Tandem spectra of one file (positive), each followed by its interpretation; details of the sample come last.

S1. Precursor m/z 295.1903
- above 50% of base peak: 113.0595 [C6H9O2+ loss of C11H18O2] 165.1273 [C11H17O+ loss of C6H10O3] 277.1795 [C17H25O3+ loss of H2O]
- 15-50%: 85.0645 [C5H9O+] 221.1170 [C13H17O3+ loss of C4H10O] 295.1898 [C17H27O4+ precursor]
- below 15%: 95.0489 [C6H7O+] 131.0701 [C6H11O3+ loss of C11H16O] 135.1167 [C10H15+ loss of C7H12O4] 207.1015 [C12H15O3+ loss of C5H12O]
-> Composition C17H27O4+; not identified further. Confidence 0.99. RT = 642 s

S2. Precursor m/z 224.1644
- above 50% of base peak: 206.1535 [C13H20NO+ loss of H2O] 224.1640 [C13H22NO2+ precursor]
- 15-50%: 164.1066 [C10H14NO+ loss of C3H8O]
- below 15%: 150.0903 152.1072 163.1001 166.0942 178.1221 [C11H16NO+ loss of C2H6O] 180.1376
-> Likely formula C13H21NO2 ([M+H]+, ion C13H22NO2+). Confidence 0.93. RT = 623 s

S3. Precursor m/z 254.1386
- above 50% of base peak: 194.1174 [C11H16NO2+ loss of C2H4O2]
- 15-50%: 101.0595 [C5H9O2+ loss of C8H11NO2] 138.0913 [C8H12NO+ loss of C5H8O3] 162.0913 [C10H12NO+ loss of C3H8O3] 180.1018 [C10H14NO2+ loss of C3H6O2] 236.1279 [C13H18NO3+ loss of H2O] 254.1384 [C13H20NO4+ precursor]
- below 15%: 120.0806 [C8H10N+ loss of C5H10O4] 195.1208 198.1123 [C10H16NO3+ loss of C3H4O]
-> Likely formula C13H19NO4 ([M+H]+, ion C13H20NO4+). Confidence 0.99. RT = 545 s

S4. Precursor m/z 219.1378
- above 50% of base peak: 163.0750 [C10H11O2+ loss of C4H8] 219.1387 [C14H19O2+ precursor]
- 15-50%: 159.1164 [C12H15+ loss of C2H4O2] 173.1322 [C13H17+ loss of CH2O2] 177.0906 [C11H13O2+ loss of C3H6]
- below 15%: 57.0703 [C4H9+ loss of C10H10O2] 135.0800 [C9H11O+ loss of C5H8O] 173.0958 [C12H13O+ loss of C2H6O] 191.1062 [C12H15O2+ loss of C2H4] 201.1266 [C14H17O+ loss of H2O]
-> Composition C14H19O2+; not identified further. Confidence 1.00. RT = 666 s

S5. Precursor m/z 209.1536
- above 50% of base peak: 165.1273 [C11H17O+ loss of C2H4O]
- 15-50%: 149.0960 [C10H13O+ loss of C3H8O] 163.1117 [C11H15O+ loss of C2H6O] 209.1532 [C13H21O2+ precursor]
- below 15%: 95.0489 [C6H7O+ loss of C7H14O] 109.0646 [C7H9O+ loss of C6H12O] 135.0804 [C9H11O+ loss of C4H10O] 139.0753 [C8H11O2+ loss of C5H10] 147.1168 [C11H15+ loss of C2H6O2] 167.1066 [C10H15O2+ loss of C3H6]
-> Composition C13H21O2+; not identified further. Confidence 0.99. RT = 575 s

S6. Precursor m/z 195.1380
- above 50% of base peak: 139.0754 [C8H11O2+ loss of C4H8] 195.1378 [C12H19O2+ precursor]
- 15-50%: 125.0597 [C7H9O2+ loss of C5H10]
- below 15%: 57.0697 [C4H9+ loss of C8H10O2] 97.0646 [C6H9O+ loss of C6H10O] 111.0803 [C7H11O+ loss of C5H8O] 137.0961 [C9H13O+ loss of C3H6O] 149.1326 [C11H17+ loss of CH2O2] 153.0910 [C9H13O2+ loss of C3H6] 177.1274 [C12H17O+ loss of H2O]
-> Composition C12H19O2+; not identified further. Confidence 1.00. RT = 628 s

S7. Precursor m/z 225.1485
- above 50% of base peak: 179.1430 [C12H19O+ loss of CH2O2] 207.1379 [C13H19O2+ loss of H2O] 225.1483 [C13H21O3+ precursor]
- 15-50%: 57.0702 [C4H9+ loss of C9H12O3] 95.0853 [C7H11+ loss of C6H10O3] 97.0645 [C6H9O+ loss of C7H12O2] 109.0646 [C7H9O+ loss of C6H12O2] 139.0753 [C8H11O2+ loss of C5H10O] 155.0702 [C8H11O3+ loss of C5H10] 169.0858 [C9H13O3+ loss of C4H8]
-> Likely formula C13H20O3 ([M+H]+, ion C13H21O3+). Confidence 0.84. RT = 664 s.
Candidates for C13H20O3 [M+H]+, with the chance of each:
0.07 Cadopherone D, CCC(C)C1=C2C(=O)OCC2C(C)C(C)O1
0.04 Cadopherone A, CCC(C)C1=C2C(=O)OC(C)C(C)C2CO1
0.89 none of these

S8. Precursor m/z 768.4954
- above 50% of base peak: 89.0593 [C4H9O2+] 133.0857 [C6H13O3+]
- 15-50%: 87.0437 [C4H7O2+]
- below 15%: 81.0696 [C6H9+] 99.0800 [C6H11O+] 107.0703 [C4H11O3+] 131.0702 [C6H11O3+] 143.1062 [C8H15O2+] 151.0959 177.1117 [C8H17O4+]
-> Likely formula C34H70O17 ([M+NH4]+, ion C34H74NO17+). Class: Organooxygen compounds. Confidence 0.90. RT = 581 s.
Candidates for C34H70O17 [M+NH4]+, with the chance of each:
0.07 CCC(CO)(COCCOCCOCCOCCOCCOCCOCCO)COCCOCCOCCOCCOCCOCCOCCO (in silico)
0.04 CCC(COCCOCCOCCOCCO)(COCCOCCOCCOCCOCCO)COCCOCCOCCOCCOCCO (in silico)
0.89 none of these

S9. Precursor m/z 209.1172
- above 50% of base peak: 209.1169 [C12H17O3+ precursor]
- 15-50%: 149.0961 [C10H13O+ loss of C2H4O2] 163.1117 [C11H15O+ loss of CH2O2] 167.1066 [C10H15O2+ loss of C2H2O]
- below 15%: 121.1010 [C9H13+ loss of C3H4O3] 135.0804 [C9H11O+ loss of C3H6O2] 139.0389 [C7H7O3+ loss of C5H10] 165.1273 [C11H17O+ loss of CO2] 191.1065 [C12H15O2+ loss of H2O] 191.1428
-> Likely formula C12H16O3 ([M+H]+, ion C12H17O3+). Confidence 0.89. RT = 541 s

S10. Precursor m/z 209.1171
- above 50% of base peak: 167.1065 [C10H15O2+ loss of C2H2O] 209.1170 [C12H17O3+ precursor]
- 15-50%: 149.0961 [C10H13O+ loss of C2H4O2] 163.1118 [C11H15O+ loss of CH2O2] 165.1274 [C11H17O+ loss of CO2]
- below 15%: 95.0853 [C7H11+ loss of C5H6O3] 135.0803 [C9H11O+ loss of C3H6O2] 164.1196 168.1099 191.1066 [C12H15O2+ loss of H2O]
-> Composition C12H17O3+; not identified further. Confidence 0.99. RT = 521 s

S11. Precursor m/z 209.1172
- above 50% of base peak: 209.1170 [C12H17O3+ precursor]
- 15-50%: 149.0961 [C10H13O+ loss of C2H4O2] 163.1118 [C11H15O+ loss of CH2O2] 167.1067 [C10H15O2+ loss of C2H2O]
- below 15%: 107.0854 [C8H11+ loss of C4H6O3] 135.0804 [C9H11O+ loss of C3H6O2] 153.0911 [C9H13O2+ loss of C3H4O] 165.1274 [C11H17O+ loss of CO2] 191.1066 [C12H15O2+ loss of H2O] 191.1430
-> Composition C12H17O3+; not identified further. Confidence 0.99. RT = 538 s

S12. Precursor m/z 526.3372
- above 50% of base peak: 526.3367 [C28H48NO8+ precursor]
- 15-50%: 82.0648 [C5H8N+] 116.0704 [C5H10NO2+] 137.0595 [C8H9O2+] 147.1167 [C11H15+] 159.1166 [C12H15+] 161.1323 [C12H17+] 173.1323 [C13H17+] 188.0915 [C8H14NO4+] 250.1281 [C10H20NO6+]
-> Composition C28H48NO8+; not identified further. Confidence 0.99. RT = 667 s

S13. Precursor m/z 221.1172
- above 50% of base peak: 161.0960 [C11H13O+ loss of C2H4O2]
- 15-50%: 83.0489 [C5H7O+ loss of C8H10O2] 85.0281 [C4H5O2+ loss of C9H12O] 137.0960 [C9H13O+ loss of C4H4O2] 163.0753 [C10H11O2+ loss of C3H6O] 165.0544 [C9H9O3+ loss of C4H8] 203.1064 [C13H15O2+ loss of H2O] 221.1170 [C13H17O3+ precursor]
- below 15%: 175.1116 [C12H15O+ loss of CH2O2] 179.1064 [C11H15O2+ loss of C2H2O]
-> Composition C13H17O3+; not identified further. Confidence 1.00. RT = 580 s

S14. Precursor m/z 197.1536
- above 50% of base peak: 111.0803 [C7H11O+ loss of C5H10O]
- 15-50%: 113.0959 [C7H13O+ loss of C5H8O] 123.0803 [C8H11O+ loss of C4H10O] 167.1430 [C11H19O+ loss of CH2O] 179.1429 [C12H19O+ loss of H2O] 197.1535 [C12H21O2+ precursor]
- below 15%: 57.0703 [C4H9+ loss of C8H12O2] 73.0645 [C4H9O+ loss of C8H12O] 125.0960 [C8H13O+ loss of C4H8O] 141.0910 [C8H13O2+ loss of C4H8]
-> Composition C12H21O2+; not identified further. Confidence 0.99. RT = 613 s

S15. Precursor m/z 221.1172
- above 50% of base peak: 161.0961 [C11H13O+ loss of C2H4O2]
- 15-50%: 83.0489 [C5H7O+ loss of C8H10O2] 85.0282 [C4H5O2+ loss of C9H12O] 137.0961 [C9H13O+ loss of C4H4O2] 163.0754 [C10H11O2+ loss of C3H6O] 165.0546 [C9H9O3+ loss of C4H8] 203.1066 [C13H15O2+ loss of H2O] 221.1171 [C13H17O3+ precursor]
-> Composition C13H17O3+; not identified further. Confidence 1.00. RT = 582 s

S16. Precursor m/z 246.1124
- above 50% of base peak: 83.0488 [C5H7O+ loss of C9H9NO2]
-> Composition C14H16NO3+; not identified further. Confidence 1.00. RT = 607 s

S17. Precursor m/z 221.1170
- above 50% of base peak: 161.0960 [C11H13O+ loss of C2H4O2]
- 15-50%: 83.0488 [C5H7O+ loss of C8H10O2] 85.0281 [C4H5O2+ loss of C9H12O] 137.0960 [C9H13O+ loss of C4H4O2] 163.0752 [C10H11O2+ loss of C3H6O] 165.0545 [C9H9O3+ loss of C4H8] 203.1065 [C13H15O2+ loss of H2O]
- below 15%: 111.0439 [C6H7O2+ loss of C7H10O] 137.0598 221.1170 [C13H17O3+ precursor]
-> Composition C13H17O3+; not identified further. Confidence 1.00. RT = 589 s

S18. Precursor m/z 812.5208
- above 50% of base peak: 89.0594 [C4H9O2+] 133.0857 [C6H13O3+]
- 15-50%: 87.0437 [C4H7O2+] 99.0801 [C6H11O+]
- below 15%: 107.0697 131.0702 [C6H11O3+] 143.1062 177.1117 [C8H17O4+]
-> Likely formula C36H74O18 ([M+NH4]+, ion C36H78NO18+). Class: Organooxygen compounds. Confidence 0.90. RT = 584 s.
Candidates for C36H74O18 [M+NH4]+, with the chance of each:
0.30 CCC(COCCOCCOCCOCCOCCO)(COCCOCCOCCOCCOCCO)COCCOCCOCCOCCOCCO
0.05 CCC(COCCOCCOCCOCCO)(COCCOCCOCCOCCO)COCCOCCOCCOCCOCCOCCOCCO (in silico)
0.04 CCC(CO)(COCCOCCOCCOCCOCCOCCOCCO)COCCOCCOCCOCCOCCOCCOCCOCCO (in silico)
0.61 none of these

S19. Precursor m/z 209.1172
- above 50% of base peak: 209.1172 [C12H17O3+ precursor]
- 15-50%: 149.0962 [C10H13O+ loss of C2H4O2] 163.1119 [C11H15O+ loss of CH2O2] 167.1067 [C10H15O2+ loss of C2H2O]
- below 15%: 123.0804 [C8H11O+ loss of C4H6O2] 135.0805 [C9H11O+ loss of C3H6O2] 153.0911 [C9H13O2+ loss of C3H4O] 165.1275 [C11H17O+ loss of CO2] 181.1223 [C11H17O2+ loss of CO] 191.1068 [C12H15O2+ loss of H2O]
-> Composition C12H17O3+; not identified further. Confidence 0.99. RT = 531 s

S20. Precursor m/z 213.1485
- above 50% of base peak: 139.0751 [C8H11O2+ loss of C4H10O] 195.1378 [C12H19O2+ loss of H2O]
- 15-50%: 109.0645 [C7H9O+ loss of C5H12O2] 125.0594 [C7H9O2+ loss of C5H12O] 153.1272 [C10H17O+ loss of C2H4O2] 157.1016 171.1167 185.0956 185.1322 213.1484 [C12H21O3+ precursor]
-> Composition C12H21O3+; not identified further. Confidence 1.00. RT = 630 s

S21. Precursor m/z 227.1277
- above 50% of base peak: 209.1169 [C12H17O3+ loss of H2O]
- 15-50%: 163.1117 [C11H15O+ loss of CH2O2 + H2O] 181.1222 [C11H17O2+ loss of CH2O2]
- below 15%: 100.1117 123.0802 [C8H11O+ loss of C4H8O3] 135.1167 [C10H15+ loss of C2H4O4] 149.0959 [C10H13O+ loss of C2H6O3] 151.0752 [C9H11O2+ loss of C3H8O2] 167.1065 [C10H15O2+ loss of C2H4O2] 191.1066 [C12H15O2+ loss of 2 H2O]
-> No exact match. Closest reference: Loliolide, CC1(C)CC(O)CC2(C)OC(=O)C=C12 ([M+H]+ 197.1172), shifted by +30.0106 (+CH2O). Formula C12H18O4, [M+H]+. Treat the relationship as a lead only. RT = 523 s

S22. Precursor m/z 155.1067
- above 50% of base peak: 109.1009 [C8H13+ loss of CH2O2] 155.1065 [C9H15O2+ precursor]
- 15-50%: 137.0960 [C9H13O+ loss of H2O]
- below 15%: 67.0539 [C5H7+ loss of C4H8O2] 81.0696 83.0488 [C5H7O+ loss of C4H8O] 95.0853 [C7H11+ loss of C2H4O2] 99.0438 99.0802 [C6H11O+ loss of C3H4O] 113.0594 [C6H9O2+ loss of C3H6]
-> Likely formula C9H14O2 ([M+H]+, ion C9H15O2+). Confidence 0.96. RT = 629 s.
Candidates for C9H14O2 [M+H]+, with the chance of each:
0.43 2-nonen-4-olide, CCCCCC1C=CC(=O)O1
0.05 2-butan-2-yl-2,3-dihydropyran-6-one, CCC(C)C1CC=CC(=O)O1
0.03 2-butyl-3-methyl-2H-furan-5-one, CCCCC1OC(=O)C=C1C
0.49 none of these

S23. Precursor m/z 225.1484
- above 50% of base peak: 155.0702 [C8H11O3+ loss of C5H10] 207.1380 [C13H19O2+ loss of H2O] 225.1483 [C13H21O3+ precursor]
- 15-50%: 97.0646 [C6H9O+ loss of C7H12O2] 109.0645 [C7H9O+ loss of C6H12O2] 123.0803 [C8H11O+ loss of C5H10O2] 139.0754 [C8H11O2+ loss of C5H10O] 151.0753 [C9H11O2+ loss of C4H10O] 169.0861 [C9H13O3+ loss of C4H8] 179.1431 [C12H19O+ loss of CH2O2]
-> Likely formula C13H20O3 ([M+H]+, ion C13H21O3+). Confidence 0.95. RT = 663 s

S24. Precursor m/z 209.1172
- above 50% of base peak: 167.1065 [C10H15O2+ loss of C2H2O] 209.1170 [C12H17O3+ precursor]
- 15-50%: 149.0961 [C10H13O+ loss of C2H4O2] 163.1117 [C11H15O+ loss of CH2O2]
- below 15%: 135.0803 [C9H11O+ loss of C3H6O2] 164.1196 165.1274 [C11H17O+ loss of CO2] 168.1100 181.1223 [C11H17O2+ loss of CO] 191.1066 [C12H15O2+ loss of H2O]
-> Composition C12H17O3+; not identified further. Confidence 0.99. RT = 529 s

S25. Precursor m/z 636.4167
- above 50% of base peak: 89.0595 [C4H9O2+] 133.0859 [C6H13O3+]
- 15-50%: 87.0440 [C4H7O2+] 143.1073 [C8H15O2+]
- below 15%: 73.0282 [C3H5O2+] 81.0697 [C6H9+] 99.0801 [C6H11O+] 177.1122 [C8H17O4+] 562.5443 583.4609
-> Likely formula C28H58O14 ([M+NH4]+, ion C28H62NO14+). Confidence 0.95. RT = 538 s

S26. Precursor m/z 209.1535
- above 50% of base peak: 209.1534 [C13H21O2+ precursor]
- below 15%: 97.0646 [C6H9O+ loss of C7H12O] 99.0803 [C6H11O+ loss of C7H10O] 121.1011 [C9H13+ loss of C4H8O2] 149.0961 [C10H13O+ loss of C3H8O] 149.1325 [C11H17+ loss of C2H4O2] 153.0910 [C9H13O2+ loss of C4H8] 163.1118 [C11H15O+ loss of C2H6O] 173.1325 [C13H17+ loss of 2 H2O] 191.1431 [C13H19O+ loss of H2O]
-> Composition C13H21O2+; not identified further. Confidence 1.00. RT = 670 s

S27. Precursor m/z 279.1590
- above 50% of base peak: 177.0910 [C11H13O2+ loss of C5H10O2] 233.1535 [C15H21O2+ loss of CH2O2]
- 15-50%: 57.0697 149.0960 [C10H13O+ loss of C6H10O3] 175.1117 [C12H15O+ loss of C4H8O3] 191.1430 [C13H19O+ loss of C3H4O3] 205.0858 [C12H13O3+ loss of C4H10O] 219.1379 [C14H19O2+ loss of C2H4O2] 261.1478 [C16H21O3+ loss of H2O] 279.1560 [C16H23O4+ precursor]
-> Level 3: related to the [M+H]+ ion of Terrecyclic Acid, C=C1C(=O)CC2C3CCC(C(=O)O)C12CC3(C)C, with +CH2O (+30.0106 Da). Ion C16H23O4+, neutral C16H22O4. Treat the relationship as a lead only. RT = 659 s

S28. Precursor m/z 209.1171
- above 50% of base peak: 149.0960 [C10H13O+ loss of C2H4O2] 163.1116 [C11H15O+ loss of CH2O2] 209.1169 [C12H17O3+ precursor]
- below 15%: 101.0231 [C4H5O3+ loss of C8H12] 107.0853 [C8H11+ loss of C4H6O3] 121.1010 [C9H13+ loss of C3H4O3] 135.0804 [C9H11O+ loss of C3H6O2] 145.1011 [C11H13+ loss of CH2O2 + H2O] 167.1064 [C10H15O2+ loss of C2H2O] 191.1066 [C12H15O2+ loss of H2O]
-> Likely formula C12H16O3 ([M+H]+, ion C12H17O3+). Confidence 0.91. RT = 600 s

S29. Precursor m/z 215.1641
- above 50% of base peak: 111.0803 [C7H11O+ loss of C5H12O2] 167.1430 [C11H19O+ loss of CH4O2] 185.1537 [C11H21O2+ loss of CH2O] 197.1536 [C12H21O2+ loss of H2O]
- 15-50%: 99.0803 [C6H11O+ loss of C6H12O2] 113.0959 [C7H13O+ loss of C5H10O2] 141.0914 [C8H13O2+ loss of C4H10O] 149.1325 [C11H17+ loss of CH6O3] 173.0961 187.1115
-> Likely formula C12H22O3 ([M+H]+, ion C12H23O3+). Confidence 0.89. RT = 612 s

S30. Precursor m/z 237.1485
- above 50% of base peak: 177.1273 [C12H17O+ loss of C2H4O2] 237.1482 [C14H21O3+ precursor]
- below 15%: 135.0804 [C9H11O+ loss of C5H10O2] 135.1168 [C10H15+ loss of C4H6O3] 151.1118 [C10H15O+ loss of C4H6O2] 159.1168 [C12H15+ loss of C2H6O3] 173.1326 [C13H17+ loss of CH2O2 + H2O] 178.1307 191.1430 [C13H19O+ loss of CH2O2] 219.1379 [C14H19O2+ loss of H2O]
-> Composition C14H21O3+; not identified further. Confidence 1.00. RT = 534 s

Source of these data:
Organism or sample type: Ostreopsis
Mass spectrometer: LTQ Orbitrap Elite
Study design: Non-targeted LC-MS/MS of the exometabolome of an Ostreopsis dinoflagellate culture. Supernatant was extracted on PPL cartridges at pH 2 and pH 8 and compared with blanks and a palytoxin standard.
This injection: material: culture supernatant; extract: PPL solid phase extraction at pH 8
Dataset: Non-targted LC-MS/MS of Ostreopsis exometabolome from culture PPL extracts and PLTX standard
